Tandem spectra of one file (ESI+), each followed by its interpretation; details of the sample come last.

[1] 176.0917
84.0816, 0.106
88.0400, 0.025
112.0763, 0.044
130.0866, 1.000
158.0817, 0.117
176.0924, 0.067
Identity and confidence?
Ion formula C7H14NO4+; adduct and structure open. Likely class: Carboxylic acids and derivatives. (p = 1.00). Eluted at 122 s.
Annotated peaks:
  m/z 84.0816 C5H10N+
  m/z 112.0763 C6H10NO+
  m/z 130.0866 C6H12NO2+
  m/z 158.0817 C7H12NO3+
  m/z 176.0924 C7H14NO4+ precursor

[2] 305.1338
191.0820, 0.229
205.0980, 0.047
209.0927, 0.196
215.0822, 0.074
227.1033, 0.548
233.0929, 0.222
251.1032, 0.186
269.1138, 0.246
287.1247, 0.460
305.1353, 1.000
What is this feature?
Ion formula C12H21N2O7+; adduct and structure open. Likely class: Diazines. (p = 1.00). Eluted at 121 s.
Annotated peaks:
  m/z 191.0820 C10H11N2O2+
  m/z 205.0980 C11H13N2O2+
  m/z 209.0927 C10H13N2O3+
  m/z 215.0822 C12H11N2O2+
  m/z 227.1033 C10H15N2O4+
  m/z 233.0929 C12H13N2O3+
  m/z 251.1032 C12H15N2O4+
  m/z 269.1138 C12H17N2O5+
  m/z 287.1247 C12H19N2O6+
  m/z 305.1353 C12H21N2O7+ precursor

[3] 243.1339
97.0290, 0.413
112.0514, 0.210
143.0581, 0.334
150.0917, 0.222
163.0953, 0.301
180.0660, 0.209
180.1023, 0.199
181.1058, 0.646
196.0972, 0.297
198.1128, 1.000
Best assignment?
Ion formula C11H19N2O4+; adduct and structure open. (p = 0.96). Eluted at 120 s.
Annotated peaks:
  m/z 97.0290 C5H5O2+
  m/z 150.0917 C9H12NO+
  m/z 180.0660 C9H10NO3+
  m/z 180.1023 C10H14NO2+
  m/z 196.0972 C10H14NO3+
  m/z 198.1128 C10H16NO3+

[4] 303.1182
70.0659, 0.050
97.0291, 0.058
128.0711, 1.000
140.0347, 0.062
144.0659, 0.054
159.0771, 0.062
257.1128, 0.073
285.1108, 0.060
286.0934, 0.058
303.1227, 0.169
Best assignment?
Ion formula C12H19N2O7+; adduct and structure open. Likely class: Carboxylic acids and derivatives. (p = 1.00). Eluted at 121 s.
Annotated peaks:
  m/z 70.0659 C4H8N+
  m/z 97.0291 C5H5O2+
  m/z 128.0711 C6H10NO2+
  m/z 140.0347 C6H6NO3+
  m/z 144.0659 C6H10NO3+
  m/z 159.0771 C6H11N2O3+
  m/z 286.0934 C12H16NO7+
  m/z 303.1227 C12H19N2O7+ precursor

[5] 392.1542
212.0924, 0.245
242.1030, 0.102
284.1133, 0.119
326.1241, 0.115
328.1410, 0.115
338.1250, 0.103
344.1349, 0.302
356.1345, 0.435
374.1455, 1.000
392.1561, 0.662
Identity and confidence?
Ion formula probably C16H26NO10+. This ion alone may not settle the call. (p = 0.56). Eluted at 124 s.
Annotated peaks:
  m/z 212.0924 C10H14NO4+
  m/z 242.1030 C11H16NO5+
  m/z 284.1133 C13H18NO6+
  m/z 326.1241 C15H20NO7+
  m/z 328.1410 C15H22NO7+
  m/z 338.1250 C16H20NO7+
  m/z 344.1349 C15H22NO8+
  m/z 356.1345 C16H22NO8+
  m/z 374.1455 C16H24NO9+
  m/z 392.1561 C16H26NO10+ precursor

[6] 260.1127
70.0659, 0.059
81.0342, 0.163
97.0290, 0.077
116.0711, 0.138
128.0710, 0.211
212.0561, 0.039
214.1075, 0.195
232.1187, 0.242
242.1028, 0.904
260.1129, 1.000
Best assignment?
Ion formula C11H18NO6+; adduct and structure open. Likely class: Carboxylic acids and derivatives. (p = 1.00). Eluted at 123 s.
Annotated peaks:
  m/z 70.0659 C4H8N+
  m/z 81.0342 C5H5O+
  m/z 97.0290 C5H5O2+
  m/z 116.0711 C5H10NO2+
  m/z 128.0710 C6H10NO2+
  m/z 212.0561 C9H10NO5+
  m/z 214.1075 C10H16NO4+
  m/z 232.1187 C10H18NO5+
  m/z 242.1028 C11H16NO5+
  m/z 260.1129 C11H18NO6+ precursor

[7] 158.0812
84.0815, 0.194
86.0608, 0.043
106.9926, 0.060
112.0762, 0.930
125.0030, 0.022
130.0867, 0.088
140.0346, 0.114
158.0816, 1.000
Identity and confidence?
Ion formula C7H12NO3+; adduct and structure open. (p = 1.00). Eluted at 124 s.
Annotated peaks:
  m/z 84.0815 C5H10N+
  m/z 86.0608 C4H8NO+
  m/z 112.0762 C6H10NO+
  m/z 130.0867 C6H12NO2+
  m/z 158.0816 C7H12NO3+ precursor

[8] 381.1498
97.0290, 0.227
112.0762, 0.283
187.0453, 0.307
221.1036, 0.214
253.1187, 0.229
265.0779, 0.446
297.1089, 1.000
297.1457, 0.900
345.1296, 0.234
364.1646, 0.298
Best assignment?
Likely formula C14H24N2O10 ([M+H]+, ion C14H25N2O10+). (p = 0.96). Eluted at 121 s.
Annotated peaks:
  m/z 97.0290 C5H5O2+
  m/z 112.0762 C6H10NO+
  m/z 187.0453 C4H11O8+
  m/z 221.1036 C9H17O6+
  m/z 253.1187 C12H17N2O4+
  m/z 297.1089 C13H17N2O6+

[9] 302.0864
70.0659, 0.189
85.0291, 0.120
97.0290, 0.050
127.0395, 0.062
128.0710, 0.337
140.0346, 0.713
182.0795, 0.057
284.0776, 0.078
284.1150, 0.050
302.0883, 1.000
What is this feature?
Ion formula C12H16NO8+; adduct and structure open. (p = 0.98). Eluted at 121 s.
Annotated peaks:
  m/z 70.0659 C4H8N+
  m/z 85.0291 C4H5O2+
  m/z 97.0290 C5H5O2+
  m/z 127.0395 C6H7O3+
  m/z 128.0710 C6H10NO2+
  m/z 140.0346 C6H6NO3+
  m/z 284.0776 C12H14NO7+
  m/z 302.0883 C12H16NO8+ precursor

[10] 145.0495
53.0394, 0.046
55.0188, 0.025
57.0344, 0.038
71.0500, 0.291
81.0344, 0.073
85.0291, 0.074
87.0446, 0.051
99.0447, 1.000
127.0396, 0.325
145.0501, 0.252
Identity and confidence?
Ion formula C6H9O4+; adduct and structure open. (p = 1.00). Eluted at 119 s.
Annotated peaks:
  m/z 53.0394 C4H5+
  m/z 71.0500 C4H7O+
  m/z 81.0344 C5H5O+
  m/z 85.0291 C4H5O2+
  m/z 87.0446 C4H7O2+
  m/z 99.0447 C5H7O2+
  m/z 127.0396 C6H7O3+
  m/z 145.0501 C6H9O4+ precursor

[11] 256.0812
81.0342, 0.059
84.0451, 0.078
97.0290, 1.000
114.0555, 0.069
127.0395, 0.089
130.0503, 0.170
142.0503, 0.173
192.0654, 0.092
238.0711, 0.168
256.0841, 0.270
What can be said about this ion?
Ion formula C11H14NO6+; adduct and structure open. Likely class: Carboxylic acids and derivatives. (p = 0.99). Eluted at 121 s.
Annotated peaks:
  m/z 81.0342 C5H5O+
  m/z 84.0451 C4H6NO+
  m/z 97.0290 C5H5O2+
  m/z 114.0555 C5H8NO2+
  m/z 127.0395 C6H7O3+
  m/z 130.0503 C5H8NO3+
  m/z 142.0503 C6H8NO3+
  m/z 256.0841 C11H14NO6+ precursor

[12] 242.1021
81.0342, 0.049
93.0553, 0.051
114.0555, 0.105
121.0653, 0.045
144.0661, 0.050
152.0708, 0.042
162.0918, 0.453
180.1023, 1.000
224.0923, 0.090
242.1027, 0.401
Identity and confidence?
Ion formula C11H16NO5+; adduct and structure open. Likely class: Carboxylic acids and derivatives. (p = 1.00). Eluted at 120 s.
Annotated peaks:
  m/z 81.0342 C5H5O+
  m/z 93.0553 C3H9O3+
  m/z 114.0555 C5H8NO2+
  m/z 121.0653 C8H9O+
  m/z 144.0661 C6H10NO3+
  m/z 152.0708 C8H10NO2+
  m/z 162.0918 C10H12NO+
  m/z 180.1023 C10H14NO2+
  m/z 224.0923 C11H14NO4+
  m/z 242.1027 C11H16NO5+ precursor

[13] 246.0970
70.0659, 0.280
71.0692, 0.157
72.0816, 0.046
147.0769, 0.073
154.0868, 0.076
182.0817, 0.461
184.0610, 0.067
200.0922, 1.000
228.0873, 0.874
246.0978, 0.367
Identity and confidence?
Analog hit: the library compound | O=C(O)C1CCCN1CC(O)C(O)C(O)CO | [M+H]+ | delta -4.0313 | -H4. Formula C10H15NO6, [M+H]+. Treat the relationship as a lead only. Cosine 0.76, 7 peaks. Eluted at 122 s.
Annotated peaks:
  m/z 70.0659 C4H8N+
  m/z 182.0817 C9H12NO3+
  m/z 200.0922 C9H14NO4+
  m/z 228.0873 C10H14NO5+
  m/z 246.0978 C10H16NO6+ precursor

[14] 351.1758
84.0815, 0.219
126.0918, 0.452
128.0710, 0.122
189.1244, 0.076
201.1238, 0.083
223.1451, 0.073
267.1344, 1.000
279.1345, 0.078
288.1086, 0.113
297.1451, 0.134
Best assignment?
Ion formula C14H27N2O8+; adduct and structure open. (p = 1.00). Eluted at 121 s.
Annotated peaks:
  m/z 84.0815 C5H10N+
  m/z 126.0918 C7H12NO+
  m/z 128.0710 C6H10NO2+
  m/z 189.1244 C8H17N2O3+
  m/z 201.1238 C9H17N2O3+
  m/z 223.1451 C12H19N2O2+
  m/z 267.1344 C13H19N2O4+
  m/z 279.1345 C14H19N2O4+
  m/z 288.1086 C12H18NO7+
  m/z 297.1451 C14H21N2O5+

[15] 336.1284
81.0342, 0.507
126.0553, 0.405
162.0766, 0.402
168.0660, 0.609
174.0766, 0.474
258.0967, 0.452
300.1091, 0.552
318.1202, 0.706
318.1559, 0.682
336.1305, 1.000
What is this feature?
Ion formula C13H22NO9+; adduct and structure open. (p = 0.97). Eluted at 121 s.
Annotated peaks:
  m/z 81.0342 C5H5O+
  m/z 126.0553 C6H8NO2+
  m/z 162.0766 C6H12NO4+
  m/z 168.0660 C8H10NO3+
  m/z 174.0766 C7H12NO4+
  m/z 300.1091 C13H18NO7+
  m/z 318.1202 C13H20NO8+
  m/z 336.1305 C13H22NO9+ precursor

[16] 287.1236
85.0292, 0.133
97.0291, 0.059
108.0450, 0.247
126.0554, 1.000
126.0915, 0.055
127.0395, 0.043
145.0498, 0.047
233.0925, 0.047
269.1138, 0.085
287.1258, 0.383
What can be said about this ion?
Ion formula C12H19N2O6+; adduct and structure open. (p = 1.00). Eluted at 120 s.
Annotated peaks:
  m/z 85.0292 C4H5O2+
  m/z 97.0291 C5H5O2+
  m/z 108.0450 C6H6NO+
  m/z 126.0554 C6H8NO2+
  m/z 126.0915 C7H12NO+
  m/z 127.0395 C6H7O3+
  m/z 145.0498 C6H9O4+
  m/z 233.0925 C12H13N2O3+
  m/z 269.1138 C12H17N2O5+
  m/z 287.1258 C12H19N2O6+ precursor

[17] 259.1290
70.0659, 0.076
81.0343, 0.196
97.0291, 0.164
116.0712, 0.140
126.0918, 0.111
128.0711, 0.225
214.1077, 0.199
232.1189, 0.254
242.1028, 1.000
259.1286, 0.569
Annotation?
Ion formula C11H19N2O5+; adduct and structure open. (p = 1.00). Eluted at 123 s.
Annotated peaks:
  m/z 70.0659 C4H8N+
  m/z 81.0343 C5H5O+
  m/z 97.0291 C5H5O2+
  m/z 116.0712 C5H10NO2+
  m/z 126.0918 C7H12NO+
  m/z 128.0711 C6H10NO2+
  m/z 214.1077 C10H16NO4+
  m/z 232.1189 C10H18NO5+
  m/z 242.1028 C11H16NO5+
  m/z 259.1286 C11H19N2O5+ precursor

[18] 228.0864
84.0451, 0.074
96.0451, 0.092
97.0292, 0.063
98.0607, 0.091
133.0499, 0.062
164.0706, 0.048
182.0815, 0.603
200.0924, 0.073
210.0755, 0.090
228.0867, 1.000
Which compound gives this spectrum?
Ion formula C10H14NO5+; adduct and structure open. (p = 1.00). Eluted at 123 s.
Annotated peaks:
  m/z 84.0451 C4H6NO+
  m/z 96.0451 C5H6NO+
  m/z 97.0292 C5H5O2+
  m/z 98.0607 C5H8NO+
  m/z 133.0499 C5H9O4+
  m/z 164.0706 C9H10NO2+
  m/z 182.0815 C9H12NO3+
  m/z 200.0924 C9H14NO4+
  m/z 228.0867 C10H14NO5+ precursor

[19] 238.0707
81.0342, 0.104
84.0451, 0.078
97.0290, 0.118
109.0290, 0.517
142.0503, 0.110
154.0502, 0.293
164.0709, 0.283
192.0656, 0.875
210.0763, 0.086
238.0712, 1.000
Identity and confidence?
Ion formula C11H12NO5+; adduct and structure open. Likely class: Carboxylic acids and derivatives. May be an in-source fragment. (p = 1.00). Eluted at 120 s.
Annotated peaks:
  m/z 81.0342 C5H5O+
  m/z 84.0451 C4H6NO+
  m/z 97.0290 C5H5O2+
  m/z 109.0290 C6H5O2+
  m/z 142.0503 C6H8NO3+
  m/z 154.0502 C7H8NO3+
  m/z 164.0709 C9H10NO2+
  m/z 192.0656 C10H10NO3+
  m/z 210.0763 C10H12NO4+
  m/z 238.0712 C11H12NO5+ precursor

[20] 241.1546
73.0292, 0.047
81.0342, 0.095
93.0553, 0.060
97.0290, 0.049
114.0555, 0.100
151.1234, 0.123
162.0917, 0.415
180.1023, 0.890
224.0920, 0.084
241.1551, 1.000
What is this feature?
Ion formula C12H21N2O3+; adduct and structure open. (p = 0.98). Eluted at 123 s.
Annotated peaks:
  m/z 73.0292 C3H5O2+
  m/z 81.0342 C5H5O+
  m/z 93.0553 C3H9O3+
  m/z 97.0290 C5H5O2+
  m/z 114.0555 C5H8NO2+
  m/z 151.1234 C9H15N2+
  m/z 162.0917 C10H12NO+
  m/z 180.1023 C10H14NO2+
  m/z 241.1551 C12H21N2O3+ precursor

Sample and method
Source given for the study: cereal vinegar sediment (food)
Instrument: Q Exactive HF-X
This injection: method: positive mode, HSS T3, Q Exactive HF-X; extract: 80% methanol; material: cereal vinegar sediment
Study: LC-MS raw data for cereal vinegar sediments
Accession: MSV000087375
